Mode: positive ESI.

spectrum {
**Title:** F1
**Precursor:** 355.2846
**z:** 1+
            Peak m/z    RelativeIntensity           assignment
              95.084                  160
             107.086                  108             C8H11+
             109.098                   96
             119.085                   95             C9H11+
             121.100                  175             C9H13+
             123.114                  178
             133.102                   99            C10H13+
             137.132                  111            C10H17+
             151.150                   95            C11H19+
             161.135                  130
             163.150                   80            C12H19+
             169.123                  183
             175.152                   93
             179.179                  126            C13H23+
             245.172                   72
             245.226                  614            C18H29+
             246.223                  131
             263.235                  949 C18H31O+ loss of C3H8O3
             264.237                  122
             265.252                   78 C18H33O+ loss of C3H6O3
             277.211                   80
             279.232                  382
             297.237                   99
             337.274                  373 C21H37O3+ loss of H2O
             338.274                   80
             338.309                  100
             353.266                  110
             355.283                  999 C21H39O4+ precursor
}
[M+H]+ of C21H38O4. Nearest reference: MG 18:2; the fit is partial. Elutes at 6.3 min.

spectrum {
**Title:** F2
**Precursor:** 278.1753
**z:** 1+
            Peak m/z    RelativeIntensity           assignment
              79.066                   15
              95.084                   13
              98.098                   13
             105.034                   24
             120.065                   12
             120.083                   16
             123.090                   11
             129.109                   13
             132.087                   18
             145.088                   16
             157.082                   12
             158.093                   16
             166.092                   29
             193.125                   16
             214.158                   83 C15H20N+ loss of CH2O2 + H2O
             215.134                   12
             221.122                   13
             232.121                   53
             232.171                  939 C15H22NO+ loss of CH2O2
             233.135                   26
             233.176                  157
             235.181                   15
             261.146                   14
             262.169                   11
             263.142                   11
             275.077                   11
             275.985                   19
             278.175                  999 C16H24NO3+ precursor
}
Likely formula C16H23NO3 ([M+H]+, ion C16H24NO3+). Class: Carboxylic acids and derivatives. (p = 0.93). Elutes at 3.4 min.

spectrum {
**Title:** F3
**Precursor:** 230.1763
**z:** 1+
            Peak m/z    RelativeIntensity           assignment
              91.053                   17
             111.085                   12
             118.054                   13
             156.145                   10
             164.145                   17
             166.110                   14
             166.158                   84 C11H20N+ loss of CH2O2 + H2O
             175.080                   11
             183.107                   17
             184.170                  999 C11H22NO+ loss of CH2O2
             184.236                   10
             185.174                  121
             214.161                   16
             215.085                   10
             230.176                  959 C12H24NO3+ precursor
}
Likely formula C12H23NO3 ([M+H]+, ion C12H24NO3+). Class: Carboxylic acids and derivatives. (p = 0.99). Elutes at 2.6 min.

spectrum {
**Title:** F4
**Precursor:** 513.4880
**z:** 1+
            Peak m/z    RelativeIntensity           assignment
              95.085                   73             C7H11+
              97.102                   86             C7H13+
             109.103                  170             C8H13+
             123.116                   64             C9H15+
             125.095                   31
             173.129                   30
             213.109                   51
             221.221                   51
             227.129                   34
             229.142                   35
             231.122                   30
             239.178                   47
             239.237                  999           C16H31O+
             240.244                  243
             257.247                  776          C16H33O2+
             258.252                  145
             275.258                  162          C16H35O3+
             276.261                   36
             298.268                   33
             318.215                   29
             339.292                   51
             340.299                   60
             453.332                   43
             495.337                   44
             495.383                   51
             510.344                  220
             511.322                  166
             511.354                  152
}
Composition C32H65O4+; not identified further. (p = 0.96). Elutes at 7.6 min.

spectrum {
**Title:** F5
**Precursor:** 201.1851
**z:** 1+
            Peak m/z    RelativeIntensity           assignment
              87.045                   12            C4H7O2+
              89.060                   66
              90.054                    5
              94.074                    5
              95.085                    9             C7H11+
              97.056                    8
              97.097                   16
             101.065                    8
             102.054                    6
             103.075                   93 C5H11O2+ loss of C7H14
             107.086                    8 C8H11+ loss of C4H14O2
             109.101                   12 C8H13+ loss of C4H12O2
             111.081                   10
             115.053                    6
             115.083                    5
             117.092                   32 C6H13O2+ loss of C6H12
             125.099                    6
             131.105                   11 C7H15O2+ loss of C5H10
             135.091                    6
             140.111                    8
             145.125                   16
             159.140                    8 C9H19O2+ loss of C3H6
             163.146                   17
             164.115                    6
             167.151                    7
             182.171                    9
             183.173                   16 C12H23O+ loss of H2O
             201.185                  999 C12H25O2+ precursor
}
Likely formula C12H24O2 ([M+H]+, ion C12H25O2+). (p = 0.91). Elutes at 6.2 min.

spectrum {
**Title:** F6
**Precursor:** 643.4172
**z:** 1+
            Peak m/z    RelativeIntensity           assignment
             135.120                   18
             139.104                   20
             149.060                   29
             177.127                   21
             277.203                   19
             279.221                   37
             293.210                  105
             294.212                   46
             295.225                   45
             296.229                   25
             297.244                   35
             311.216                   39
             315.115                   27
             315.249                   20
             329.165                   19
             331.190                   82
             332.189                   24
             333.100                   27
             333.203                  999
             334.202                  173
             335.219                  210
             336.186                   20
             337.103                  350
             337.233                  113        C18H34NaO4+
             367.178                   22
             640.456                   29
             641.445                   29
             641.479                   31
}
Composition C36H60NaO8+; not identified further. (p = 0.98). Elutes at 5.6 min.

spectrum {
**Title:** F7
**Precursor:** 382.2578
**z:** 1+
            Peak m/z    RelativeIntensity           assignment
              97.104                   76
             107.086                   71             C8H11+
             121.102                   59             C9H13+
             125.091                   88
             130.123                   64           C7H16NO+
             135.079                   77            C9H11O+
             164.106                  513          C10H14NO+
             165.108                   76
             171.100                   85           C9H15O3+
             176.141                   69
             189.114                  102           C9H17O4+
             192.134                  298
             194.118                   57         C11H16NO2+
             227.134                   88
             245.139                  111          C12H21O5+
             246.155                   58
             262.212                  177
             271.222                   60
             290.210                  752 C18H28NO2+ loss of C3H8O3
             291.215                  304
             292.214                   67
             364.249                  602 C21H34NO4+ loss of H2O
             365.214                  115
             365.243                  122
             367.241                   77
             380.123                   72
             380.249                  179
             382.257                  999 C21H36NO5+ precursor
}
Tentative composition C21H36NO5+. (p = 0.60). Elutes at 5.3 min.
Chance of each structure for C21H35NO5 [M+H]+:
  2,3-dihydroxypropyl 4-(11-hydroxyundecylamino)benzoate, O=C(OCC(O)CO)c1ccc(NCCCCCCCCCCCO)cc1, p=0.20
  not listed, p=0.80

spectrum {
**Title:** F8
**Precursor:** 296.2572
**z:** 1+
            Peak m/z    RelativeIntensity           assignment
              81.070                   47              C6H9+
              95.089                   89
              97.103                   41             C7H13+
              99.083                   37
             109.104                   56
             123.115                   35
             135.112                   42
             141.129                  422            C9H17O+
             142.133                   46
             151.108                   63
             156.141                   40
             163.103                   45
             169.159                   77           C11H21O+
             181.158                   38           C12H21O+
             183.139                  287          C11H19O2+
             189.115                   39
             243.213                   80 C18H27+ loss of 2 H2O + NH3
             251.234                   82 C17H31O+ loss of CH3NO
             252.240                   38
             261.221                   49 C18H29O+ loss of H2O + NH3
             277.175                   55
             277.216                  263
             278.220                  123
             279.181                   60
             279.231                  620 C18H31O2+ loss of NH3
             280.232                  144
             294.278                  226
             296.258                  999 C18H34NO2+ precursor
}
Composition C18H34NO2+; not identified further. (p = 0.90). Elutes at 5.9 min.

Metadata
Sample origin: Homo sapiens
Mass spectrometer: maXis
Run details: clinical group: deceased; extract: 80% methanol; method: reverse phase C18, positive ESI, maXis II; treatment: decomposition of donor body outdoors; material: skin swab
Study: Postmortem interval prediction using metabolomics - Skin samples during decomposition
